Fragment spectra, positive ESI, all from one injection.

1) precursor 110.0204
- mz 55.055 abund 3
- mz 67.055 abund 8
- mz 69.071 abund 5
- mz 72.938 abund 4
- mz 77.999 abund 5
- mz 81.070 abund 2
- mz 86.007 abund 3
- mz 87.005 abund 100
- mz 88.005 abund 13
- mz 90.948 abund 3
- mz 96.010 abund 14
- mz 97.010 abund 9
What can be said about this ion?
Unknown. Observed at 7.2 min.

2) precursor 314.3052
- mz 57.071 abund 6 C4H9+
- mz 69.071 abund 12 C5H9+
- mz 71.086 abund 5 C5H11+
- mz 82.078 abund 5
- mz 86.097 abund 14 C5H12N+
- mz 104.107 abund 100 C5H14NO+
- mz 109.102 abund 8 C8H13+
- mz 314.306 abund 11 precursor
What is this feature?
C19H40NO2+; most likely C19H39NO2 as [M+H]+. No structure assigned. Observed at 7.2 min.
Candidates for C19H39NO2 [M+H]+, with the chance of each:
N-[(2R)-1-hydroxy-3-methylbutan-2-yl]tetradecanamide, CCCCCCCCCCCCCC(=O)NC(CO)C(C)C 0.16
not listed 0.84

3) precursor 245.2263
- mz 57.071 abund 13 C4H9+ loss of C14H20
- mz 67.055 abund 11 C5H7+ loss of C13H22
- mz 69.071 abund 7 C5H9+ loss of C13H20
- mz 79.055 abund 8 C6H7+ loss of C12H22
- mz 81.071 abund 20 C6H9+ loss of C12H20
- mz 91.055 abund 31 C7H7+ loss of C11H22
- mz 93.071 abund 11 C7H9+ loss of C11H20
- mz 95.086 abund 20 C7H11+ loss of C11H18
- mz 105.070 abund 17 C8H9+ loss of C10H20
- mz 107.086 abund 6 C8H11+ loss of C10H18
- mz 109.102 abund 12 C8H13+ loss of C10H16
- mz 119.086 abund 44 C9H11+ loss of C9H18
- mz 121.101 abund 19 C9H13+ loss of C9H16
- mz 133.101 abund 45 C10H13+ loss of C8H16
- mz 135.117 abund 8 C10H15+ loss of C8H14
- mz 147.117 abund 29 C11H15+ loss of C7H14
- mz 149.133 abund 8 C11H17+ loss of C7H12
- mz 161.133 abund 29 C12H17+ loss of C6H12
- mz 163.149 abund 8 C12H19+ loss of C6H10
- mz 175.149 abund 11 C13H19+ loss of C5H10
- mz 189.164 abund 11 C14H21+ loss of C4H8
- mz 245.226 abund 100 precursor
Which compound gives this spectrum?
Composition C18H29+; not identified further. Observed at 7.2 min.

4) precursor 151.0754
- mz 59.935 abund 1
- mz 61.047 abund 1
- mz 67.055 abund 8 C5H7+ loss of C4H4O2
- mz 68.050 abund 1
- mz 68.943 abund 2
- mz 69.034 abund 2 C4H5O+ loss of C5H6O
- mz 81.070 abund 2 C6H9+ loss of C3H2O2
- mz 87.005 abund 3
- mz 88.005 abund 2
- mz 93.070 abund 3 C7H9+ loss of C2H2O2
- mz 95.086 abund 21 C7H11+ loss of C2O2
- mz 97.010 abund 1
- mz 99.014 abund 2
- mz 105.070 abund 6 C8H9+ loss of CH2O2
- mz 109.065 abund 2 C7H9O+ loss of C2H2O
- mz 109.077 abund 1
- mz 109.101 abund 1
- mz 111.020 abund 2
- mz 123.081 abund 28 C8H11O+ loss of CO
- mz 124.084 abund 3
- mz 141.961 abund 1
- mz 151.076 abund 100 precursor
Identity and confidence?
Composition C9H11O2+; not identified further. Observed at 7.4 min.
Candidates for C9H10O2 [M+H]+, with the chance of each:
2-Ethyl-4-(2-furanyl)-2-propenal, CCC(C=O)=Cc1ccco1 0.12
2-methyl-3-(3-methylfuran-2-yl)prop-2-enal, CC(C=O)=Cc1occc1C 0.06
not listed 0.82

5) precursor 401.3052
- mz 81.071 abund 6 C6H9+
- mz 83.086 abund 4 C6H11+
- mz 95.086 abund 10 C7H11+
- mz 109.101 abund 5 C8H13+
- mz 135.081 abund 4 C9H11O+
- mz 135.118 abund 4 C10H15+
- mz 147.117 abund 6 C11H15+
- mz 149.096 abund 100 C10H13O+
- mz 149.133 abund 5 C11H17+
- mz 150.099 abund 7
- mz 153.091 abund 8 C9H13O2+
- mz 161.133 abund 5 C12H17+
- mz 165.091 abund 12 C10H13O2+
- mz 175.112 abund 21 C12H15O+
- mz 177.091 abund 5 C11H13O2+
- mz 189.128 abund 23 C13H17O+
- mz 203.143 abund 14 C14H19O+ loss of C12H22O2
- mz 257.226 abund 18
- mz 311.294 abund 26
- mz 312.298 abund 7
- mz 355.300 abund 7 C25H39O+ loss of CH2O2
- mz 401.304 abund 8 precursor
Identity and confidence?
Tentative composition C26H41O3+. Observed at 7.6 min.

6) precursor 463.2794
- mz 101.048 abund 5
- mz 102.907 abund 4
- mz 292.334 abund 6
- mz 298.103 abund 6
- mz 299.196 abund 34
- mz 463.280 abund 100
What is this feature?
Unknown. Observed at 7.6 min.

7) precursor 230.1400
- mz 82.066 abund 4 C5H8N+ loss of C7H8N4
- mz 110.014 abund 3
- mz 124.087 abund 11 C6H10N3+ loss of C6H6N2
- mz 148.087 abund 14 C8H10N3+ loss of C4H6N2
- mz 163.798 abund 3
- mz 189.114 abund 5 C10H13N4+ loss of C2H3N
- mz 230.140 abund 100 precursor
Annotation?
Composition C12H16N5+; not identified further. Class: Diazines. Observed at 7.7 min.

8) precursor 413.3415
- mz 69.071 abund 5 C5H9+
- mz 81.070 abund 4 C6H9+
- mz 83.086 abund 5 C6H11+
- mz 95.086 abund 5 C7H11+
- mz 97.102 abund 4 C7H13+
- mz 121.065 abund 13 C8H9O+
- mz 133.065 abund 4 C9H9O+
- mz 135.081 abund 7 C9H11O+
- mz 149.096 abund 6 C10H13O+
- mz 159.081 abund 6 C11H11O+
- mz 161.096 abund 5 C11H13O+
- mz 175.112 abund 11 C12H15O+
- mz 189.128 abund 5 C13H17O+
- mz 215.143 abund 17 C15H19O+ loss of C13H26O
- mz 229.159 abund 19 C16H21O+ loss of C12H24O
- mz 233.153 abund 8
- mz 241.158 abund 7
- mz 247.170 abund 23 C16H23O2+ loss of C12H22
- mz 259.170 abund 18 C17H23O2+ loss of C11H22
- mz 301.216 abund 8 C20H29O2+ loss of C8H16
- mz 395.332 abund 9 C28H43O+ loss of H2O
- mz 413.342 abund 100 precursor
Which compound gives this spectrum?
Composition C28H45O2+; not identified further. Observed at 7.8 min.

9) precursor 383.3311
- mz 67.055 abund 12 C5H7+
- mz 81.071 abund 27 C6H9+
- mz 93.070 abund 11 C7H9+
- mz 95.086 abund 26 C7H11+
- mz 107.086 abund 13 C8H11+
- mz 109.102 abund 43 C8H13+
- mz 121.102 abund 17 C9H13+
- mz 123.117 abund 17 C9H15+
- mz 135.117 abund 19 C10H15+
- mz 147.117 abund 23 C11H15+
- mz 149.133 abund 20 C11H17+
- mz 159.117 abund 11 C12H15+
- mz 161.133 abund 19 C12H17+
- mz 163.148 abund 12 C12H19+
- mz 175.148 abund 11 C13H19+
- mz 189.164 abund 15 C14H21+ loss of C13H22O
- mz 215.180 abund 11 C16H23+ loss of C11H20O
- mz 229.195 abund 11 C17H25+ loss of C10H18O
- mz 247.206 abund 13 C17H27O+ loss of C10H16
- mz 257.226 abund 29 C19H29+ loss of C8H14O
- mz 365.320 abund 22
- mz 383.331 abund 100 precursor
What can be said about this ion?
Composition C27H43O+; not identified further. Class: Steroids and steroid derivatives. Observed at 7.8 min.

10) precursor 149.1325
- mz 67.936 abund 15
- mz 69.071 abund 6 C5H9+ loss of C6H8
- mz 79.055 abund 10 C6H7+ loss of C5H10
- mz 81.071 abund 34 C6H9+ loss of C5H8
- mz 91.055 abund 8 C7H7+ loss of C4H10
- mz 93.070 abund 52 C7H9+ loss of C4H8
- mz 107.086 abund 33 C8H11+ loss of C3H6
- mz 111.044 abund 6
- mz 121.029 abund 25
- mz 121.102 abund 24 C9H13+ loss of C2H4
- mz 126.973 abund 8
- mz 128.964 abund 6
- mz 140.951 abund 11
- mz 149.133 abund 100 precursor
Identity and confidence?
Composition C11H17+; not identified further. Observed at 7.8 min.

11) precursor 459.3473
- mz 55.055 abund 4
- mz 56.940 abund 3
- mz 69.071 abund 8 C5H9+
- mz 76.021 abund 4
- mz 81.071 abund 11 C6H9+
- mz 83.086 abund 5 C6H11+
- mz 95.086 abund 10 C7H11+
- mz 107.086 abund 7 C8H11+
- mz 109.101 abund 7 C8H13+
- mz 119.037 abund 4
- mz 121.101 abund 5 C9H13+
- mz 123.117 abund 5 C9H15+
- mz 149.097 abund 12 C10H13O+
- mz 163.112 abund 5 C11H15O+
- mz 165.091 abund 100 C10H13O2+
- mz 177.092 abund 10 C11H13O2+
- mz 179.069 abund 4
- mz 191.107 abund 8 C12H15O2+
- mz 203.107 abund 5 C13H15O2+
- mz 205.123 abund 12 C13H17O2+
- mz 441.336 abund 12 C29H45O3+ loss of H2O
What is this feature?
Composition C29H47O4+; not identified further. Class: Prenol lipids. Observed at 7.8 min.

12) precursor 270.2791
- mz 57.071 abund 17 C4H9+
- mz 71.086 abund 16 C5H11+ loss of C12H25NO
- mz 82.030 abund 5
- mz 83.018 abund 6
- mz 158.154 abund 29 C9H20NO+ loss of C8H16
- mz 270.279 abund 100 precursor
What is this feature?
C17H36NO+; most likely C17H35NO as [M+H]+. No structure assigned. Observed at 7.8 min.
Candidates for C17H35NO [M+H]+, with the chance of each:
N,N-bis(2-ethylhexyl)formamide, CCCCC(CC)CN(C=O)CC(CC)CCCC 0.28
N,N-dioctylformamide, CCCCCCCCN(C=O)CCCCCCCC 0.06
N-octylnonanamide, CCCCCCCCNC(=O)CCCCCCCC 0.04
not listed 0.62

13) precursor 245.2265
- mz 57.071 abund 5 C4H9+ loss of C14H20
- mz 67.055 abund 10 C5H7+ loss of C13H22
- mz 69.071 abund 6 C5H9+ loss of C13H20
- mz 81.071 abund 14 C6H9+ loss of C12H20
- mz 91.055 abund 10 C7H7+ loss of C11H22
- mz 93.071 abund 11 C7H9+ loss of C11H20
- mz 95.086 abund 27 C7H11+ loss of C11H18
- mz 105.070 abund 10 C8H9+ loss of C10H20
- mz 107.086 abund 12 C8H11+ loss of C10H18
- mz 109.102 abund 9 C8H13+ loss of C10H16
- mz 119.086 abund 21 C9H11+ loss of C9H18
- mz 121.102 abund 16 C9H13+ loss of C9H16
- mz 123.117 abund 7 C9H15+ loss of C9H14
- mz 133.101 abund 27 C10H13+ loss of C8H16
- mz 135.117 abund 15 C10H15+ loss of C8H14
- mz 147.117 abund 19 C11H15+ loss of C7H14
- mz 149.133 abund 9 C11H17+ loss of C7H12
- mz 161.132 abund 29 C12H17+ loss of C6H12
- mz 163.149 abund 8 C12H19+ loss of C6H10
- mz 175.149 abund 15 C13H19+ loss of C5H10
- mz 189.164 abund 15 C14H21+ loss of C4H8
- mz 245.227 abund 100 precursor
What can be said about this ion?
Composition C18H29+; not identified further. Observed at 7.8 min.

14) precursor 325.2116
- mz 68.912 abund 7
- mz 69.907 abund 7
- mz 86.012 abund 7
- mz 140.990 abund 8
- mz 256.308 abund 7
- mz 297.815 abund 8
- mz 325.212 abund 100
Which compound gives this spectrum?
No confident match or formula. Observed at 7.9 min.

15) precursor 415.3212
- mz 57.071 abund 5 C4H9+
- mz 69.071 abund 8 C5H9+
- mz 71.086 abund 4 C5H11+
- mz 81.071 abund 12 C6H9+
- mz 83.086 abund 5 C6H11+
- mz 95.086 abund 11 C7H11+
- mz 97.102 abund 7 C7H13+
- mz 105.070 abund 4
- mz 107.086 abund 4 C8H11+
- mz 109.102 abund 6 C8H13+
- mz 119.086 abund 8 C9H11+
- mz 123.117 abund 4 C9H15+
- mz 135.117 abund 5 C10H15+
- mz 137.060 abund 100 C8H9O2+
- mz 147.080 abund 6 C10H11O+
- mz 147.117 abund 4 C11H15+
- mz 161.097 abund 10 C11H13O+
- mz 163.076 abund 58 C10H11O2+
- mz 175.112 abund 12 C12H15O+
- mz 177.091 abund 97 C11H13O2+
- mz 191.107 abund 59 C12H15O2+
- mz 415.321 abund 12 precursor
What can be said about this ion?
Composition C27H43O3+; not identified further. Class: Prenol lipids. Observed at 7.9 min.
Candidates, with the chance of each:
Cc1cc(O)cc2c1OC(C)(CCCC(C)CCCC(C)CCCC(C)C(=O)O)CC2 as [M+H-H2O]+ 0.24
CC(C)=CCC(=O)C(C)CCCC(C)CCCC1(C)CCc2cc(O)cc(C)c2O1 as [M+H]+ (in silico) 0.04
not listed 0.72

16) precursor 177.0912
- mz 58.066 abund 3
- mz 77.066 abund 2
- mz 91.055 abund 5 C7H7+ loss of C4H6O2
- mz 95.086 abund 2 C7H11+ loss of C4H2O2
- mz 119.050 abund 12 C8H7O+ loss of C3H6O
- mz 121.065 abund 12 C8H9O+ loss of C3H4O
- mz 121.101 abund 2 C9H13+ loss of C2O2
- mz 131.086 abund 4 C10H11+ loss of CH2O2
- mz 132.089 abund 2
- mz 149.096 abund 23 C10H13O+ loss of CO
- mz 153.938 abund 6
- mz 159.081 abund 5 C11H11O+ loss of H2O
- mz 162.068 abund 3 C10H10O2+•
- mz 165.005 abund 2
- mz 174.836 abund 2
- mz 177.091 abund 100 precursor
Best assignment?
Composition C11H13O2+; not identified further. Observed at 7.9 min.

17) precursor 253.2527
- mz 56.002 abund 5
- mz 57.071 abund 78 C4H9+ loss of C13H24O
- mz 59.914 abund 5
- mz 67.055 abund 22 C5H7+ loss of C12H26O
- mz 69.071 abund 10 C5H9+ loss of C12H24O
- mz 71.086 abund 100 C5H11+ loss of C12H22O
- mz 81.071 abund 56 C6H9+ loss of C11H24O
- mz 83.086 abund 11 C6H11+ loss of C11H22O
- mz 95.086 abund 39 C7H11+ loss of C10H22O
- mz 97.102 abund 13 C7H13+ loss of C10H20O
- mz 109.102 abund 27 C8H13+ loss of C9H20O
- mz 123.117 abund 23 C9H15+ loss of C8H18O
- mz 133.963 abund 7
- mz 141.128 abund 58 C9H17O+ loss of C8H16
- mz 253.253 abund 24 precursor
Identity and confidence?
Composition C17H33O+; not identified further. Class: Fatty Acyls. Observed at 8.1 min.

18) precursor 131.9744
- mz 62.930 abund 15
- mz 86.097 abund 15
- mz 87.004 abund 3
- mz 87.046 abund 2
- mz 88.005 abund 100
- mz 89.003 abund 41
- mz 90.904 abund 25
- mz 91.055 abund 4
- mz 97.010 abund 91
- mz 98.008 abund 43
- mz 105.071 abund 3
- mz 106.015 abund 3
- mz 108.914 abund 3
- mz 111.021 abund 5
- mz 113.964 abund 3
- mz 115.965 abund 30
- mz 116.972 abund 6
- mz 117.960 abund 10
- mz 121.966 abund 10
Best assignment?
Unknown. Observed at 8.1 min.

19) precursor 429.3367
- mz 55.055 abund 3
- mz 69.071 abund 3
- mz 83.086 abund 2
- mz 95.086 abund 6 C7H11+
- mz 109.101 abund 4
- mz 111.045 abund 2
- mz 135.081 abund 3
- mz 149.096 abund 2
- mz 151.076 abund 36 C9H11O2+
- mz 161.096 abund 9 C11H13O+
- mz 165.092 abund 4
- mz 173.096 abund 4
- mz 175.112 abund 22 C12H15O+
- mz 177.091 abund 30 C11H13O2+
- mz 187.111 abund 4 C13H15O+
- mz 189.128 abund 20 C13H17O+
- mz 191.107 abund 100 C12H15O2+
- mz 192.111 abund 7
- mz 205.122 abund 38 C13H17O2+
- mz 206.125 abund 2
- mz 411.327 abund 5 C28H43O2+ loss of H2O
- mz 429.337 abund 13 precursor
Best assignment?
Composition C28H45O3+; not identified further. Class: Prenol lipids. Observed at 8.1 min.

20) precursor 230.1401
- mz 107.061 abund 2 C6H7N2+ loss of C6H9N3
- mz 124.087 abund 10 C6H10N3+ loss of C6H6N2
- mz 148.088 abund 10 C8H10N3+ loss of C4H6N2
- mz 149.082 abund 3 C7H9N4+ loss of C5H7N
- mz 189.114 abund 5 C10H13N4+ loss of C2H3N
- mz 230.140 abund 100 precursor
What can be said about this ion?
Composition C12H16N5+; not identified further. Class: Diazines. Observed at 8.2 min.

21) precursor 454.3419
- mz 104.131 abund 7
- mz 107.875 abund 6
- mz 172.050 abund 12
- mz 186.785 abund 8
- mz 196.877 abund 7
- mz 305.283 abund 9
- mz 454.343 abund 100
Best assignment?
No annotation. Observed at 8.5 min.

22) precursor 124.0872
- mz 83.061 abund 5 C4H7N2+ loss of C2H3N
- mz 84.045 abund 3
- mz 84.056 abund 1 C3H6N3+ loss of C3H4
- mz 107.061 abund 1 C6H7N2+ loss of NH3
- mz 116.972 abund 1
- mz 124.087 abund 100 precursor
Best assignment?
Composition C6H10N3+; not identified further. Class: Diazines. Observed at 9.5 min.

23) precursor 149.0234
- mz 50.070 abund 5
- mz 90.107 abund 7
- mz 114.889 abund 6
- mz 121.029 abund 19 C7H5O2+ loss of CO
- mz 149.023 abund 100 precursor
Identity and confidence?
Composition C8H5O3+; not identified further. Observed at 9.7 min.

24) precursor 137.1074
- mz 56.050 abund 2 C3H6N+ loss of C5H7N
- mz 69.045 abund 2 C3H5N2+ loss of C5H8
- mz 95.061 abund 5 C5H7N2+ loss of C3H6
- mz 96.045 abund 4
- mz 96.056 abund 3
- mz 96.081 abund 2 C6H10N+ loss of C2H3N
- mz 97.065 abund 2
- mz 109.077 abund 5 C6H9N2+ loss of C2H4
- mz 110.097 abund 3 C7H12N+ loss of HCN
- mz 119.061 abund 2
- mz 121.089 abund 3 C8H11N+•
- mz 122.084 abund 2 C7H10N2+•
- mz 137.107 abund 100 precursor
Identity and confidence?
Composition C8H13N2+; not identified further. Observed at 11.7 min.

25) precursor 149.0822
- mz 63.038 abund 2
- mz 67.030 abund 3 C3H3N2+ loss of C4H6N2
- mz 68.050 abund 2 C4H6N+ loss of C3H3N3
- mz 107.061 abund 3 C6H7N2+ loss of CH2N2
- mz 108.056 abund 9 C5H6N3+ loss of C2H3N
- mz 108.081 abund 4
- mz 109.076 abund 5 C6H9N2+ loss of CN2
- mz 110.084 abund 3
- mz 121.028 abund 4
- mz 122.097 abund 3
- mz 126.066 abund 4
- mz 132.056 abund 2 C7H6N3+ loss of NH3
- mz 149.082 abund 100 precursor
Best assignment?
Composition C7H9N4+; not identified further. Observed at 11.7 min.

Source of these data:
Species: Rattus norvegicus
Acquired on: Q Exactive
Study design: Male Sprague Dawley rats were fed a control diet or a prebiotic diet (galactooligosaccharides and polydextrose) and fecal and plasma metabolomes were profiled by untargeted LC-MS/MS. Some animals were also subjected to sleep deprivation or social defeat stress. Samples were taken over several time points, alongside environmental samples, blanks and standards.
Run details: material: feces; strain: Sprague Dawley; method: C18 reverse phase, positive mode, Q Exactive; extract: methanol-water methanol-water (1:1); sleep: ad libitum; time: time point 4; treatment: prebiotic diet (GOS and polydextrose); latitude and longitude as deposited: 42.06 N, 87.67 W
Title: ONR Primary - Stool and Plasma
MassIVE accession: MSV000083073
